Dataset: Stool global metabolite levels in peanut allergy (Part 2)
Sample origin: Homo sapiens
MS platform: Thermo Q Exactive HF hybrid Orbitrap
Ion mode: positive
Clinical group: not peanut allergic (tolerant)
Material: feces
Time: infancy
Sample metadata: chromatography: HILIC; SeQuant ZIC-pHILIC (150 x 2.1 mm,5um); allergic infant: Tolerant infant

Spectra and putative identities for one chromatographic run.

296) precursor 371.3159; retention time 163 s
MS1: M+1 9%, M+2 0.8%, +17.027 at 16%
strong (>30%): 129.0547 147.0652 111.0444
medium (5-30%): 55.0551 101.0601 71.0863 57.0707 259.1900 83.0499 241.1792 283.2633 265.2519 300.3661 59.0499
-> Neutral formula C22H42O4 ([M+H]+); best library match Di(2-ethylhexyl) adipate, SMILES CCCCC(CC)COC(=O)CCCCC(=O)OCC(CC)CCCC.
Annotated peaks: m/z 259.1900 C14H27O4+ | m/z 147.0652 C6H11O4+ | m/z 129.0547 C6H9O3+ | m/z 111.0444 C6H7O2+ | m/z 101.0601 C5H9O2+ | m/z 83.0499 C5H7O+ | m/z 71.0863 C5H11+ | m/z 59.0499 C3H7O+ | m/z 57.0707 C4H9+ | m/z 55.0551 C4H7+

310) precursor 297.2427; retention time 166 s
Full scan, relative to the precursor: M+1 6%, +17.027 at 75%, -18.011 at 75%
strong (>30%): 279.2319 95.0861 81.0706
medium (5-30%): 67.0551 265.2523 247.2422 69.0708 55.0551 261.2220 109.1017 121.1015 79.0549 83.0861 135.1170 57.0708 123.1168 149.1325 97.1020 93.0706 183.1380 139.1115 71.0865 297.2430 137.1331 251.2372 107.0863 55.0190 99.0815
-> The ion is C18H33O3+.
Annotated peaks: m/z 297.2430 C18H33O3+ (precursor) | m/z 279.2319 C18H31O2+ loss of H2O | m/z 261.2220 C18H29O+ loss of 2 H2O | m/z 251.2372 C17H31O+ loss of CH2O2 | m/z 183.1380 C11H19O2+ | m/z 149.1325 C11H17+ | m/z 139.1115 C9H15O+ | m/z 137.1331 C10H17+ | m/z 135.1170 C10H15+ | m/z 123.1168 C9H15+ | m/z 121.1015 C9H13+ | m/z 109.1017 C8H13+ | m/z 107.0863 C8H11+ | m/z 99.0815 C6H11O+ | m/z 97.1020 C7H13+ | m/z 95.0861 C7H11+ | m/z 93.0706 C7H9+ | m/z 83.0861 C6H11+ | m/z 81.0706 C6H9+ | m/z 79.0549 C6H7+ | m/z 71.0865 C5H11+ | m/z 69.0708 C5H9+ | m/z 67.0551 C5H7+ | m/z 57.0708 C4H9+ | m/z 55.0551 C4H7+

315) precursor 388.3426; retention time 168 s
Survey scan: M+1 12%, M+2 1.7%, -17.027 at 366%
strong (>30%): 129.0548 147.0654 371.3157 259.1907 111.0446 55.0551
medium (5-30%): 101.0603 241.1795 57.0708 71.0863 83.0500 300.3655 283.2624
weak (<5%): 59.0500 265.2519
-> The ion is C22H46NO4+.
Annotated peaks: m/z 371.3157 C22H43O4+ loss of NH3 | m/z 259.1907 C14H27O4+ | m/z 147.0654 C6H11O4+ | m/z 129.0548 C6H9O3+ | m/z 111.0446 C6H7O2+ | m/z 101.0603 C5H9O2+ | m/z 83.0500 C5H7O+ | m/z 71.0863 C5H11+ | m/z 59.0500 C3H7O+ | m/z 57.0708 C4H9+ | m/z 55.0551 C4H7+

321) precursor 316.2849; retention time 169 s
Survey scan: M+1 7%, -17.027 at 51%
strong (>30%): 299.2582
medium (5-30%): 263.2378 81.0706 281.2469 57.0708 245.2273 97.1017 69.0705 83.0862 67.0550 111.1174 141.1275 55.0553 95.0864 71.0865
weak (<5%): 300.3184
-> The ion is C18H38NO3+.
Annotated peaks: m/z 299.2582 C18H35O3+ loss of NH3 | m/z 281.2469 C18H33O2+ loss of H2O + NH3 | m/z 263.2378 C18H31O+ loss of 2 H2O + NH3 | m/z 245.2273 C18H29+ loss of H9NO3 | m/z 141.1275 C9H17O+ | m/z 111.1174 C8H15+ | m/z 97.1017 C7H13+ | m/z 95.0864 C7H11+ | m/z 83.0862 C6H11+ | m/z 81.0706 C6H9+ | m/z 71.0865 C5H11+ | m/z 69.0705 C5H9+ | m/z 67.0550 C5H7+ | m/z 57.0708 C4H9+ | m/z 55.0553 C4H7+

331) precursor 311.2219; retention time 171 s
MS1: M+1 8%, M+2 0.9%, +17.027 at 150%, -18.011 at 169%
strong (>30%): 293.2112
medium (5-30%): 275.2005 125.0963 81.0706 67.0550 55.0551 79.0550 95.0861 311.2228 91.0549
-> The ion is C18H31O4+.
Annotated peaks: m/z 311.2228 C18H31O4+ (precursor) | m/z 293.2112 C18H29O3+ loss of H2O | m/z 275.2005 C18H27O2+ loss of 2 H2O | m/z 125.0963 C8H13O+ | m/z 95.0861 C7H11+ | m/z 91.0549 C7H7+ | m/z 81.0706 C6H9+ | m/z 79.0550 C6H7+ | m/z 67.0550 C5H7+ | m/z 55.0551 C4H7+

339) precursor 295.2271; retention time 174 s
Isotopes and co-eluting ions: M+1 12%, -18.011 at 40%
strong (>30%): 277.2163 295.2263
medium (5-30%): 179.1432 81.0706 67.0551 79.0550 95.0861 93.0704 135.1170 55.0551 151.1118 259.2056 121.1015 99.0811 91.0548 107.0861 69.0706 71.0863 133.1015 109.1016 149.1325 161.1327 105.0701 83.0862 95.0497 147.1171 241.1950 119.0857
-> The ion is C18H31O3+.
Annotated peaks: m/z 295.2263 C18H31O3+ (precursor) | m/z 277.2163 C18H29O2+ loss of H2O | m/z 259.2056 C18H27O+ loss of 2 H2O | m/z 241.1950 C18H25+ loss of 3 H2O | m/z 179.1432 C12H19O+ | m/z 161.1327 C12H17+ | m/z 151.1118 C10H15O+ | m/z 149.1325 C11H17+ | m/z 147.1171 C11H15+ | m/z 135.1170 C10H15+ | m/z 133.1015 C10H13+ | m/z 121.1015 C9H13+ | m/z 119.0857 C9H11+ | m/z 109.1016 C8H13+ | m/z 107.0861 C8H11+ | m/z 105.0701 C8H9+ | m/z 99.0811 C6H11O+ | m/z 95.0861 C7H11+ | m/z 95.0497 C6H7O+ | m/z 93.0704 C7H9+ | m/z 91.0548 C7H7+ | m/z 83.0862 C6H11+ | m/z 81.0706 C6H9+ | m/z 79.0550 C6H7+ | m/z 71.0863 C5H11+ | m/z 69.0706 C5H9+ | m/z 67.0551 C5H7+ | m/z 55.0551 C4H7+

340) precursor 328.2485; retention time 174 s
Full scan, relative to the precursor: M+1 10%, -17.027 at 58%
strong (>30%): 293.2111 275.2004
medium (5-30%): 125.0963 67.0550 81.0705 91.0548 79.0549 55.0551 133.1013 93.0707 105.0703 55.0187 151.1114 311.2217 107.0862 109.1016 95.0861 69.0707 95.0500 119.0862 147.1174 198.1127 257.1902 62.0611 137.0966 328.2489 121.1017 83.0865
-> The ion is C18H34NO4+.
Annotated peaks: m/z 328.2489 C18H34NO4+ (precursor) | m/z 311.2217 C18H31O4+ loss of NH3 | m/z 293.2111 C18H29O3+ loss of H2O + NH3 | m/z 275.2004 C18H27O2+ loss of 2 H2O + NH3 | m/z 257.1902 C18H25O+ loss of H9NO3 | m/z 198.1127 C10H16NO3+ | m/z 151.1114 C10H15O+ | m/z 147.1174 C11H15+ | m/z 137.0966 C9H13O+ | m/z 133.1013 C10H13+ | m/z 125.0963 C8H13O+ | m/z 121.1017 C9H13+ | m/z 119.0862 C9H11+ | m/z 109.1016 C8H13+ | m/z 107.0862 C8H11+ | m/z 105.0703 C8H9+ | m/z 95.0861 C7H11+ | m/z 95.0500 C6H7O+ | m/z 93.0707 C7H9+ | m/z 91.0548 C7H7+ | m/z 83.0865 C6H11+ | m/z 81.0705 C6H9+ | m/z 79.0549 C6H7+ | m/z 69.0707 C5H9+ | m/z 67.0550 C5H7+ | m/z 55.0551 C4H7+ | m/z 55.0187 C3H3O+

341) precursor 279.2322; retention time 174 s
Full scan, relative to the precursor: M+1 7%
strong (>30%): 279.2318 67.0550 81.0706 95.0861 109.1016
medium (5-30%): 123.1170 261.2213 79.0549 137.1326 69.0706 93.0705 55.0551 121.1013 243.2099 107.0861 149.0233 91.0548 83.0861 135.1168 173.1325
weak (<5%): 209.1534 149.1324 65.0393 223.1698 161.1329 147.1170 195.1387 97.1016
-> The ion is C18H31O2+.
Annotated peaks: m/z 279.2318 C18H31O2+ (precursor) | m/z 261.2213 C18H29O+ loss of H2O | m/z 223.1698 C14H23O2+ loss of C4H8 | m/z 209.1534 C13H21O2+ loss of C5H10 | m/z 195.1387 C12H19O2+ loss of C6H12 | m/z 161.1329 C12H17+ | m/z 149.1324 C11H17+ | m/z 147.1170 C11H15+ | m/z 137.1326 C10H17+ | m/z 135.1168 C10H15+ | m/z 123.1170 C9H15+ | m/z 121.1013 C9H13+ | m/z 109.1016 C8H13+ | m/z 107.0861 C8H11+ | m/z 97.1016 C7H13+ | m/z 95.0861 C7H11+ | m/z 93.0705 C7H9+ | m/z 91.0548 C7H7+ | m/z 83.0861 C6H11+ | m/z 81.0706 C6H9+ | m/z 79.0549 C6H7+ | m/z 69.0706 C5H9+ | m/z 67.0550 C5H7+ | m/z 65.0393 C5H5+ | m/z 55.0551 C4H7+

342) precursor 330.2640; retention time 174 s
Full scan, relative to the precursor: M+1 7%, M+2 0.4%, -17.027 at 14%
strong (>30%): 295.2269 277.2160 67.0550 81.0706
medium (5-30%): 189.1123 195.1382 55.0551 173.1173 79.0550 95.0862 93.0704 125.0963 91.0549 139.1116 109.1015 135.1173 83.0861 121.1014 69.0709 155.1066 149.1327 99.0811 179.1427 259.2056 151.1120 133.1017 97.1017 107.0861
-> Likely formula C18H32O4 ([M+NH4]+, ion C18H36NO4+).
Annotated peaks: m/z 295.2269 C18H31O3+ loss of H2O + NH3 | m/z 277.2160 C18H29O2+ loss of 2 H2O + NH3 | m/z 259.2056 C18H27O+ loss of H9NO3 | m/z 189.1123 C9H17O4+ | m/z 179.1427 C12H19O+ | m/z 173.1173 C9H17O3+ | m/z 155.1066 C9H15O2+ | m/z 151.1120 C10H15O+ | m/z 149.1327 C11H17+ | m/z 139.1116 C9H15O+ | m/z 135.1173 C10H15+ | m/z 133.1017 C10H13+ | m/z 125.0963 C8H13O+ | m/z 121.1014 C9H13+ | m/z 109.1015 C8H13+ | m/z 107.0861 C8H11+ | m/z 99.0811 C6H11O+ | m/z 97.1017 C7H13+ | m/z 95.0862 C7H11+ | m/z 93.0704 C7H9+ | m/z 91.0549 C7H7+ | m/z 83.0861 C6H11+ | m/z 81.0706 C6H9+ | m/z 79.0550 C6H7+ | m/z 69.0709 C5H9+ | m/z 67.0550 C5H7+ | m/z 55.0551 C4H7+

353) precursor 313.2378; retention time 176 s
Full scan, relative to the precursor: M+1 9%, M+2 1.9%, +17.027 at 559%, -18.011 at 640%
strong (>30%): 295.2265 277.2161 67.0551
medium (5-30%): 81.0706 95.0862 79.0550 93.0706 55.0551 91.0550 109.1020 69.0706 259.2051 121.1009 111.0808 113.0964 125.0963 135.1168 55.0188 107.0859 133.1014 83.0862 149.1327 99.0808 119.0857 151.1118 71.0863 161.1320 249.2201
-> The ion is C18H33O4+.
Annotated peaks: m/z 295.2265 C18H31O3+ loss of H2O | m/z 277.2161 C18H29O2+ loss of 2 H2O | m/z 259.2051 C18H27O+ loss of 3 H2O | m/z 161.1320 C12H17+ | m/z 151.1118 C10H15O+ | m/z 149.1327 C11H17+ | m/z 135.1168 C10H15+ | m/z 133.1014 C10H13+ | m/z 125.0963 C8H13O+ | m/z 121.1009 C9H13+ | m/z 119.0857 C9H11+ | m/z 113.0964 C7H13O+ | m/z 111.0808 C7H11O+ | m/z 109.1020 C8H13+ | m/z 107.0859 C8H11+ | m/z 99.0808 C6H11O+ | m/z 95.0862 C7H11+ | m/z 93.0706 C7H9+ | m/z 91.0550 C7H7+ | m/z 83.0862 C6H11+ | m/z 81.0706 C6H9+ | m/z 79.0550 C6H7+ | m/z 71.0863 C5H11+ | m/z 69.0706 C5H9+ | m/z 67.0551 C5H7+ | m/z 55.0551 C4H7+ | m/z 55.0188 C3H3O+

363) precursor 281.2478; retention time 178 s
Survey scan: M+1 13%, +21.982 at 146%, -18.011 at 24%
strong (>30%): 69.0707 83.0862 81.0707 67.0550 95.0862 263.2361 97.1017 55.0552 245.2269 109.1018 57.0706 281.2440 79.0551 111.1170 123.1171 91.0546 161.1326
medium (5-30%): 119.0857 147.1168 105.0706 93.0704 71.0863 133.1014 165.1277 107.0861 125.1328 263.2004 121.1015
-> The ion is C18H33O2+.
Annotated peaks: m/z 245.2269 C18H29+ loss of 2 H2O | m/z 165.1277 C11H17O+ | m/z 147.1168 C11H15+ | m/z 133.1014 C10H13+ | m/z 125.1328 C9H17+ | m/z 123.1171 C9H15+ | m/z 121.1015 C9H13+ | m/z 119.0857 C9H11+ | m/z 111.1170 C8H15+ | m/z 109.1018 C8H13+ | m/z 107.0861 C8H11+ | m/z 105.0706 C8H9+ | m/z 97.1017 C7H13+ | m/z 95.0862 C7H11+ | m/z 93.0704 C7H9+ | m/z 91.0546 C7H7+ | m/z 83.0862 C6H11+ | m/z 81.0707 C6H9+ | m/z 79.0551 C6H7+ | m/z 71.0863 C5H11+ | m/z 69.0707 C5H9+ | m/z 67.0550 C5H7+ | m/z 57.0706 C4H9+ | m/z 55.0552 C4H7+

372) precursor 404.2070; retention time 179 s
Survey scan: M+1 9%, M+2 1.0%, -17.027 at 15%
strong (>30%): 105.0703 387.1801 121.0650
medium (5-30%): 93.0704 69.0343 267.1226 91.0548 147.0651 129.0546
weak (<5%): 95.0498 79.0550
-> Likely formula C22H26O6 ([M+NH4]+, ion C22H30NO6+).
Chance of each structure for C22H26O6 [M+NH4]+: Cc1ccc(C2OC3COC(c4ccc(C)cc4)OC3C(C(O)CO)O2)cc1, p=0.47 | Cc1cccc(C2OC3COC(c4cccc(C)c4)OC3C(C(O)CO)O2)c1, p=0.06 | Cc1ccccc1C1OC2COC(c3ccccc3C)OC2C(C(O)CO)O1, p=0.05 | Cc1ccc(C2OCC(C3OC(c4ccc(C)cc4)OC3C(O)CO)O2)cc1, p=0.04 | not listed, p=0.38
Annotated peaks: m/z 387.1801 C22H27O6+ loss of NH3 | m/z 267.1226 C14H19O5+ | m/z 147.0651 C6H11O4+ | m/z 129.0546 C6H9O3+ | m/z 121.0650 C8H9O+ | m/z 105.0703 C8H9+ | m/z 95.0498 C6H7O+ | m/z 93.0704 C7H9+ | m/z 91.0548 C7H7+ | m/z 79.0550 C6H7+ | m/z 69.0343 C4H5O+

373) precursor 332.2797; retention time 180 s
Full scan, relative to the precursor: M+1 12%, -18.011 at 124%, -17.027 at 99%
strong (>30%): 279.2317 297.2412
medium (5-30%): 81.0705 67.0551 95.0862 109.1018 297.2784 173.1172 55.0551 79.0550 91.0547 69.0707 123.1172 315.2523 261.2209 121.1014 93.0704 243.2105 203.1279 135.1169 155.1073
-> Likely formula C18H34O4 ([M+NH4]+, ion C18H38NO4+). Class: Fatty Acyls.
Annotated peaks: m/z 315.2523 C18H35O4+ loss of NH3 | m/z 279.2317 C18H31O2+ loss of 2 H2O + NH3 | m/z 261.2209 C18H29O+ loss of H9NO3 | m/z 243.2105 C18H27+ loss of H11NO4 | m/z 203.1279 C10H19O4+ | m/z 173.1172 C9H17O3+ | m/z 155.1073 C9H15O2+ | m/z 135.1169 C10H15+ | m/z 123.1172 C9H15+ | m/z 121.1014 C9H13+ | m/z 109.1018 C8H13+ | m/z 95.0862 C7H11+ | m/z 93.0704 C7H9+ | m/z 91.0547 C7H7+ | m/z 81.0705 C6H9+ | m/z 79.0550 C6H7+ | m/z 69.0707 C5H9+ | m/z 67.0551 C5H7+ | m/z 55.0551 C4H7+

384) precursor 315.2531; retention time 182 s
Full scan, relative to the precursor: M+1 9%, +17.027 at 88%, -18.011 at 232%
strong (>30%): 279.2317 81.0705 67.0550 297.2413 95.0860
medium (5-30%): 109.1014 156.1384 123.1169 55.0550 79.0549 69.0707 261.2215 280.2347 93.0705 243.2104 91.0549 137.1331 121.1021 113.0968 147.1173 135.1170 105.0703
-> The ion is C18H35O4+.
Annotated peaks: m/z 279.2317 C18H31O2+ loss of 2 H2O | m/z 261.2215 C18H29O+ loss of 3 H2O | m/z 243.2104 C18H27+ loss of H8O4 | m/z 147.1173 C11H15+ | m/z 137.1331 C10H17+ | m/z 135.1170 C10H15+ | m/z 123.1169 C9H15+ | m/z 121.1021 C9H13+ | m/z 113.0968 C7H13O+ | m/z 109.1014 C8H13+ | m/z 105.0703 C8H9+ | m/z 95.0860 C7H11+ | m/z 93.0705 C7H9+ | m/z 91.0549 C7H7+ | m/z 81.0705 C6H9+ | m/z 79.0549 C6H7+ | m/z 69.0707 C5H9+ | m/z 67.0550 C5H7+ | m/z 55.0550 C4H7+

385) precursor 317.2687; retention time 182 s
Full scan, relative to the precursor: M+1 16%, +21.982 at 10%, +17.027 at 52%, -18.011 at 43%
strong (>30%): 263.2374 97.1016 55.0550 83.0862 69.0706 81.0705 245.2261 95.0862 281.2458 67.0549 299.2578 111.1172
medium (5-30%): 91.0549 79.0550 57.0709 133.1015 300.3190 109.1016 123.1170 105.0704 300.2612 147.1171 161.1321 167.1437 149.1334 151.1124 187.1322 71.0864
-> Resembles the [M+CH3OH+H]+ spectrum of Nephromopsic acid (CCCCCCCCCCCCCC1OC(=O)C(C)C1C(=O)O, m/z 359.2792); the precursor differs by -C2H2O. Likely C17H32O3, observed as [M+CH3OH+H]+. The formula is firmer than the structure.
Annotated peaks: m/z 299.2578 C18H35O3+ loss of H2O | m/z 263.2374 C18H31O+ loss of 3 H2O | m/z 245.2261 C18H29+ loss of H8O4 | m/z 161.1321 C12H17+ | m/z 151.1124 C10H15O+ | m/z 149.1334 C11H17+ | m/z 147.1171 C11H15+ | m/z 133.1015 C10H13+ | m/z 123.1170 C9H15+ | m/z 111.1172 C8H15+ | m/z 109.1016 C8H13+ | m/z 105.0704 C8H9+ | m/z 97.1016 C7H13+ | m/z 95.0862 C7H11+ | m/z 91.0549 C7H7+ | m/z 83.0862 C6H11+ | m/z 81.0705 C6H9+ | m/z 79.0550 C6H7+ | m/z 71.0864 C5H11+ | m/z 69.0706 C5H9+ | m/z 67.0549 C5H7+ | m/z 57.0709 C4H9+ | m/z 55.0550 C4H7+

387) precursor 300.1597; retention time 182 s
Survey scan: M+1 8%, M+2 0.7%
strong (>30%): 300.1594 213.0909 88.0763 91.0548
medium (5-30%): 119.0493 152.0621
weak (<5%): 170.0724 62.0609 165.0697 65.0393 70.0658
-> Likely formula C18H21NO3 ([M+H]+, ion C18H22NO3+).
Annotated peaks: m/z 300.1594 C18H22NO3+ (precursor) | m/z 213.0909 C14H13O2+ loss of C4H9NO | m/z 165.0697 C13H9+ | m/z 119.0493 C8H7O+ | m/z 91.0548 C7H7+ | m/z 88.0763 C4H10NO+ | m/z 70.0658 C4H8N+ | m/z 65.0393 C5H5+ | m/z 62.0609 C2H8NO+

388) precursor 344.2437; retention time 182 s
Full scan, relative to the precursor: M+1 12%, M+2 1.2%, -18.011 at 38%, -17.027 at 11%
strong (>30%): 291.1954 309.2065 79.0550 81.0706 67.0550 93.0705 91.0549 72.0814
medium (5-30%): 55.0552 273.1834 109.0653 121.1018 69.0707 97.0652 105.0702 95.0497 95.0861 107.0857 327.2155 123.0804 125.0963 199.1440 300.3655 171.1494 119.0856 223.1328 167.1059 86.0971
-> The ion is C18H34NO5+.
Annotated peaks: m/z 309.2065 C18H29O4+ loss of H2O + NH3 | m/z 291.1954 C18H27O3+ loss of 2 H2O + NH3 | m/z 125.0963 C8H13O+ | m/z 123.0804 C8H11O+ | m/z 121.1018 C9H13+ | m/z 119.0856 C9H11+ | m/z 109.0653 C7H9O+ | m/z 107.0857 C8H11+ | m/z 105.0702 C8H9+ | m/z 97.0652 C6H9O+ | m/z 95.0861 C7H11+ | m/z 95.0497 C6H7O+ | m/z 93.0705 C7H9+ | m/z 91.0549 C7H7+ | m/z 81.0706 C6H9+ | m/z 79.0550 C6H7+ | m/z 69.0707 C5H9+ | m/z 67.0550 C5H7+ | m/z 55.0552 C4H7+

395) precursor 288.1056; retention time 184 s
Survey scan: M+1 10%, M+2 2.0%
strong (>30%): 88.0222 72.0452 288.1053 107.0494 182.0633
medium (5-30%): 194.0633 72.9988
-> Likely formula C16H17NO2S ([M+H]+, ion C16H18NO2S+).
Chance of each structure for C16H17NO2S [M+H]+: CN(C)C(=S)Oc1ccc(Cc2ccccc2O)cc1 (in silico), p=0.20 | not listed, p=0.80
Annotated peaks: m/z 288.1053 C16H18NO2S+ (precursor) | m/z 194.0633 C10H12NOS+ loss of C6H6O | m/z 182.0633 C9H12NOS+ | m/z 107.0494 C7H7O+ | m/z 88.0222 C3H6NS+ | m/z 72.0452 C3H6NO+

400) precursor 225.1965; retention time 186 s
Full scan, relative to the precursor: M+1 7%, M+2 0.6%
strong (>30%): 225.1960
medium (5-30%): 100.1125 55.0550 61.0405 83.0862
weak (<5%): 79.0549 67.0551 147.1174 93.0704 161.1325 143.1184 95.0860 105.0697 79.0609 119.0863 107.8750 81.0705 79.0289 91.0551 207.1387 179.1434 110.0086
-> C13H24N2O, seen as [M+H]+; assigned to Dicyclohexylurea, O=C(NC1CCCCC1)NC1CCCCC1.
Chance of each structure for C13H24N2O [M+H]+: Dicyclohexylurea, O=C(NC1CCCCC1)NC1CCCCC1, p=0.95 | not listed, p=0.05
Annotated peaks: m/z 225.1960 C13H25N2O+ (precursor) | m/z 179.1434 C12H19O+ loss of CH6N2 | m/z 161.1325 C12H17+ loss of CH8N2O | m/z 147.1174 C11H15+ loss of C2H10N2O | m/z 143.1184 C7H15N2O+ loss of C6H10 | m/z 119.0863 C9H11+ | m/z 105.0697 C8H9+ | m/z 100.1125 C6H14N+ | m/z 95.0860 C7H11+ | m/z 93.0704 C7H9+ | m/z 91.0551 C7H7+ | m/z 83.0862 C6H11+ | m/z 81.0705 C6H9+ | m/z 79.0549 C6H7+ | m/z 79.0289 C4H3N2+ | m/z 67.0551 C5H7+ | m/z 55.0550 C4H7+

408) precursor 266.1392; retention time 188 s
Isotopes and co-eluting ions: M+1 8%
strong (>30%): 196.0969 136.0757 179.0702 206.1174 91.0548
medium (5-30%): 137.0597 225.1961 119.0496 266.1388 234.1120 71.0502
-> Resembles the [M+H]+ spectrum of 3-hydroxypentanoyl tyrosine (CCC(O)CC(=O)NC(Cc1ccc(O)cc1)C(=O)O, m/z 282.1336); the precursor differs by -O. That gives C14H19NO4 ([M+H]+). Suggests one oxygen fewer (a deoxy form). Treat the relationship as a lead only.
Annotated peaks: m/z 266.1388 C14H20NO4+ (precursor) | m/z 234.1120 C13H16NO3+ loss of CH4O | m/z 206.1174 C12H16NO2+ loss of C2H4O2 | m/z 196.0969 C10H14NO3+ loss of C4H6O | m/z 179.0702 C10H11O3+ loss of C4H9NO | m/z 137.0597 C8H9O2+ | m/z 136.0757 C8H10NO+ | m/z 119.0496 C8H7O+ | m/z 91.0548 C7H7+ | m/z 71.0502 C4H7O+

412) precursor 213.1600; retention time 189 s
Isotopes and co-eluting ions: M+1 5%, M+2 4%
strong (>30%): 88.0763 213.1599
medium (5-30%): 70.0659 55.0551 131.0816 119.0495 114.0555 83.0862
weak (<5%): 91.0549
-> The ion is C11H21N2O2+.
Annotated peaks: m/z 213.1599 C11H21N2O2+ (precursor) | m/z 131.0816 C5H11N2O2+ loss of C6H10 | m/z 114.0555 C5H8NO2+ loss of C6H13N | m/z 91.0549 C7H7+ | m/z 88.0763 C4H10NO+ | m/z 83.0862 C6H11+ | m/z 70.0659 C4H8N+ | m/z 55.0551 C4H7+

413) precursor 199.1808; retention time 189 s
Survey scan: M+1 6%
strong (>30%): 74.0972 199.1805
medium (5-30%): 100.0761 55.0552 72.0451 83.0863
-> Likely formula C11H22N2O ([M+H]+, ion C11H23N2O+). Class: Organic carbonic acids and derivatives.
Chance of each structure for C11H22N2O [M+H]+: 3-cyclohexyl-1,1-diethylurea, CCN(CC)C(=O)NC1CCCCC1, p=0.20 | not listed, p=0.80
Annotated peaks: m/z 199.1805 C11H23N2O+ (precursor) | m/z 100.0761 C5H10NO+ loss of C6H13N | m/z 83.0863 C6H11+ | m/z 74.0972 C4H12N+ | m/z 72.0451 C3H6NO+ | m/z 55.0552 C4H7+
